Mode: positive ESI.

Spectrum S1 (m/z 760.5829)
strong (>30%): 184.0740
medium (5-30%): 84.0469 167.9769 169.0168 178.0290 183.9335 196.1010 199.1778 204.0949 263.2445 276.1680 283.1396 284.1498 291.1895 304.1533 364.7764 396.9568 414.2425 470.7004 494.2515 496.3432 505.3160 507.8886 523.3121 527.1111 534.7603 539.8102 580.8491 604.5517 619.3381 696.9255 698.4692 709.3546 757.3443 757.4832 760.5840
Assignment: Fragments are those of a phosphatidylcholine. Mass fits PC 34:1, C42H82NO8P, as [M+H]+. tR 6.9 min.
Peak formulas, by exact mass: 496.3432 C24H51NO7P+; 284.1498 C14H22NO5+; 184.0740 C5H15NO4P+

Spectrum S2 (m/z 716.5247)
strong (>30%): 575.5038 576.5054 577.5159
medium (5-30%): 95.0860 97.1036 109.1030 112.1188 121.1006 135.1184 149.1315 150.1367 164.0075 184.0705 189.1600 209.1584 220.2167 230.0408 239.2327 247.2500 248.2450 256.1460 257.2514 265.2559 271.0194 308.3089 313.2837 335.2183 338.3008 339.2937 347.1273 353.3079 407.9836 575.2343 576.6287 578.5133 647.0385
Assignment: The ion is C39H75NO8P+. tR 6.9 min.
Peak formulas, by exact mass: 578.5133 C36H68NO4+; 575.5038 C37H67O4+; 230.0408 C5H13NO7P+; 149.1315 C11H17+; 121.1006 C9H13+; 95.0860 C7H11+

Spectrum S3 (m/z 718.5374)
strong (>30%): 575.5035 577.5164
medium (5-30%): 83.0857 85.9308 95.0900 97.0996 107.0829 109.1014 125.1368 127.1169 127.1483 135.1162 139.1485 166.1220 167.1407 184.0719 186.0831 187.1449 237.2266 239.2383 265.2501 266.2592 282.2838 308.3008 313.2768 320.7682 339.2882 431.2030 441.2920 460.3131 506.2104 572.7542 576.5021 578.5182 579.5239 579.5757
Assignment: The ion is C39H77NO8P+. tR 7.5 min.
Peak formulas, by exact mass: 579.5757 C38H75O3+; 577.5164 C37H69O4+; 576.5021 C36H66NO4+; 575.5035 C37H67O4+; 339.2882 C21H39O3+; 239.2383 C16H31O+; 184.0719 C5H15NO4P+; 166.1220 C10H16NO+; 139.1485 C10H19+; 135.1162 C10H15+; 127.1483 C9H19+; 109.1014 C8H13+; 83.0857 C6H11+

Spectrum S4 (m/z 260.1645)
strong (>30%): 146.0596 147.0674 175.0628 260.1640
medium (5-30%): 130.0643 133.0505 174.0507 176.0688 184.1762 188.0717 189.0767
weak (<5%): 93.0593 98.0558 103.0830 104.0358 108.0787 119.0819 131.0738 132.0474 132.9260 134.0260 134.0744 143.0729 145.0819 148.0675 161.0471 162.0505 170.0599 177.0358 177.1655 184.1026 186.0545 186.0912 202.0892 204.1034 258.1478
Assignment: Tentative: 2-heptyl-3-hydroxy-4(1H)-Quinolone (C16H21NO2, [M+H]+), c1cccc2[nH]c(CCCCCCC)c(O)c(=O)c12, or a close isomer. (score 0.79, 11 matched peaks). tR 9.3 min.
Peak formulas, by exact mass: 260.1640 C16H22NO2+ precursor; 188.0717 C11H10NO2+; 146.0596 C9H8NO+; 130.0643 C9H8N+

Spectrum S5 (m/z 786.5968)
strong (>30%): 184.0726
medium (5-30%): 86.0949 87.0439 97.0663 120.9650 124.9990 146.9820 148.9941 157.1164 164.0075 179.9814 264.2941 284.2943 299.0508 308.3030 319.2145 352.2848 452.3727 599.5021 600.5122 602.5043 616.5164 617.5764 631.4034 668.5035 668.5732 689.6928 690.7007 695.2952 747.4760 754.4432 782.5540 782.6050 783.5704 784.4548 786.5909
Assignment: The ion is C44H85NO8P+. Class: Glycerophospholipids. tR 11.0 min.
Peak formulas, by exact mass: 668.5732 C40H79NO4P+; 668.5035 C38H71NO6P+; 600.5122 C35H71NO4P+; 452.3727 C27H50NO4+; 352.2848 C21H38NO3+; 284.2943 C18H38NO+; 184.0726 C5H15NO4P+; 124.9990 C2H6O4P+; 87.0439 C4H7O2+

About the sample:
Mass spectrometer: maXis
Study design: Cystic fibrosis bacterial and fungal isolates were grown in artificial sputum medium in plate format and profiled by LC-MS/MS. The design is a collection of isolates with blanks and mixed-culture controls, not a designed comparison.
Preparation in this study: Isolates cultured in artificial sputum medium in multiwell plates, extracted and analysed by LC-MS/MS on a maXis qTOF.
Run type: pooled QC
Title: CF Strains ASM Media
Repository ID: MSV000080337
